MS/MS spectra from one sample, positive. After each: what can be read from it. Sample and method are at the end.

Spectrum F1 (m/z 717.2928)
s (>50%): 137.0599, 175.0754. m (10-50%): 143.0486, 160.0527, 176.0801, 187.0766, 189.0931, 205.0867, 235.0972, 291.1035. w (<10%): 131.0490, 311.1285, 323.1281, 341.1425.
Composition C40H45O12+; not identified further. Retention time: 159 s.
Candidates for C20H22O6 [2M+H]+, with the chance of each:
- 30% pinoresinol, COc1cc(C2OCC3C(c4ccc(O)c(OC)c4)OCC23)ccc1O
- 4% COc1ccc(C2OCC3C(c4ccc(OC)c(O)c4)OCC23)cc1O
- 66% none of these
Assigned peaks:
- 131.0490 C9H7O+
- 137.0599 C8H9O2+
- 143.0486 C10H7O+
- 175.0754 C11H11O2+
- 187.0766 C12H11O2+
- 189.0931 C12H13O2+
- 205.0867 C12H13O3+
- 235.0972 C13H15O4+
- 291.1035 C19H15O3+
- 311.1285 C19H19O4+
- 323.1281 C20H19O4+
- 341.1425 C13H25O10+

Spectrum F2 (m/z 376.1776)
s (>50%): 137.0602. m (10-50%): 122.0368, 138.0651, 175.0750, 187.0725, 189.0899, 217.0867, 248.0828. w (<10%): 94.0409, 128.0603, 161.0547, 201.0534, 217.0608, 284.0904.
Composition C20H26NO6+; not identified further. Retention time: 160 s.
Assigned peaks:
- 137.0602 C8H9O2+
- 175.0750 C11H11O2+
- 189.0899 C12H13O2+ loss of C8H13NO4
- 201.0534 C12H9O3+ loss of C8H17NO3
- 217.0867 C13H13O3+ loss of C7H13NO3

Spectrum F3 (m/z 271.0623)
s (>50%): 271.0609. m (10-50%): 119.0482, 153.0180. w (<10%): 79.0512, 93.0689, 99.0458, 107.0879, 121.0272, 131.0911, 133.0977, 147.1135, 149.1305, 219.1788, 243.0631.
Composition C15H11O5+; not identified further. Likely class: Flavonoids. Retention time: 167 s.
Assigned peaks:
- 119.0482 C8H7O+ loss of C7H4O4
- 121.0272 C7H5O2+ loss of C8H6O3
- 153.0180 C7H5O4+ loss of C8H6O
- 243.0631 C14H11O4+ loss of CO
- 271.0609 C15H11O5+ (precursor)

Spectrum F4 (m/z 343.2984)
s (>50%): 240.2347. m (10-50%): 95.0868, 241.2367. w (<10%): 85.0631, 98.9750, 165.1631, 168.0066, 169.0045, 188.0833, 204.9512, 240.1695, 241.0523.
Composition C19H39N2O3+; not identified further. Likely class: Carboxylic acids and derivatives. Retention time: 185 s.
Assigned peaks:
- 95.0868 C7H11+
- 240.2347 C15H30NO+ loss of C4H9NO2

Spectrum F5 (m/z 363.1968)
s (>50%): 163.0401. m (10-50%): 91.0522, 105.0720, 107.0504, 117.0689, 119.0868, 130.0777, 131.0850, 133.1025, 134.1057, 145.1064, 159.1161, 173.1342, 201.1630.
Composition C24H27O3+; not identified further. Retention time: 205 s.
Assigned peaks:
- 107.0504 C7H7O+
- 117.0689 C9H9+
- 119.0868 C9H11+
- 131.0850 C10H11+
- 133.1025 C10H13+
- 159.1161 C12H15+
- 163.0401 C9H7O3+
- 173.1342 C13H17+ loss of C11H10O3
- 201.1630 C15H21+ loss of C9H6O3

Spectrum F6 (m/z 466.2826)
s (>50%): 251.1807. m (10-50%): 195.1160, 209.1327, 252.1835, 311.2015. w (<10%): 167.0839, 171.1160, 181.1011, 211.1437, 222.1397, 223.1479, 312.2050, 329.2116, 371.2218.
Likely formula C25H36O7 ([M+NH4]+, ion C25H40NO7+). Retention time: 209 s.
Assigned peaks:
- 171.1160 C13H15+
- 181.1011 C14H13+
- 195.1160 C15H15+
- 209.1327 C16H17+
- 223.1479 C17H19+
- 251.1807 C19H23+
- 329.2116 C21H29O3+ loss of C4H11NO4
- 371.2218 C23H31O4+ loss of C2H9NO3

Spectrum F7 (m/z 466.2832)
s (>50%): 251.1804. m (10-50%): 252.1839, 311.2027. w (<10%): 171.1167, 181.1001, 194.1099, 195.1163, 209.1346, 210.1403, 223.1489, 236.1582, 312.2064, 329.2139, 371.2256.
Likely formula C25H36O7 ([M+NH4]+, ion C25H40NO7+). Retention time: 210 s.
Assigned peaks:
- 171.1167 C13H15+
- 195.1163 C15H15+
- 209.1346 C16H17+
- 223.1489 C17H19+
- 251.1804 C19H23+
- 371.2256 C23H31O4+ loss of C2H9NO3

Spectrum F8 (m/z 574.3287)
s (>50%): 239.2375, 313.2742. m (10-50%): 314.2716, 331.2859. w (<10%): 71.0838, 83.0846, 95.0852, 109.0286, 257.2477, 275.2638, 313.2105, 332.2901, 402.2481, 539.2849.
Likely formula C25H48O11S ([M+NH4]+, ion C25H52NO11S+). Likely class: Glycerolipids. Retention time: 230 s.
Assigned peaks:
- 71.0838 C5H11+
- 83.0846 C6H11+
- 95.0852 C7H11+
- 109.0286 C6H5O2+
- 239.2375 C16H31O+
- 257.2477 C16H33O2+
- 313.2742 C19H37O3+
- 314.2716 C18H36NO3+
- 331.2859 C19H39O4+
- 539.2849 C25H47O10S+ loss of H2O + NH3

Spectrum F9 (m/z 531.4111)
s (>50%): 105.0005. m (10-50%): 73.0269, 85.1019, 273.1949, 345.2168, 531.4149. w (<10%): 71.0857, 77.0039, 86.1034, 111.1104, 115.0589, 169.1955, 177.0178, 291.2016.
Likely formula C30H58O5S ([M+H]+, ion C30H59O5S+). Likely class: Carboxylic acids and derivatives. Retention time: 349 s.
Candidates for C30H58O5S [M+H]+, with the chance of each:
- 30% Didodecyl 3,3'-sulphinylbispropionate, CCCCCCCCCCCCOC(=O)CC[S+]([O-])CCC(=O)OCCCCCCCCCCCC
- 4% CCCCCCCCCCCCOC(=O)CCSCCC(=O)OCCCCCCC(O)CCCCC
- 3% CCCCCCCCCCCCOC(=O)CCSCC(O)C(=O)OCCCCCCCCCCCC
- 3% CCCCCCCCCCCCOC(=O)CCSCCC(=O)OCCCCCCCCCCCCO (in silico)
- 60% none of these
Assigned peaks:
- 71.0857 C5H11+
- 73.0269 C3H5O2+
- 85.1019 C6H13+
- 105.0005 C3H5O2S+
- 169.1955 C12H25+
- 291.2016 C15H31O3S+

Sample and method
Mass spectrometer: Maxis II HD Bruker q-TOF
Sample metadata: run type: standard; material: 3-hydroxy-2-phenylchromen-4-one
Data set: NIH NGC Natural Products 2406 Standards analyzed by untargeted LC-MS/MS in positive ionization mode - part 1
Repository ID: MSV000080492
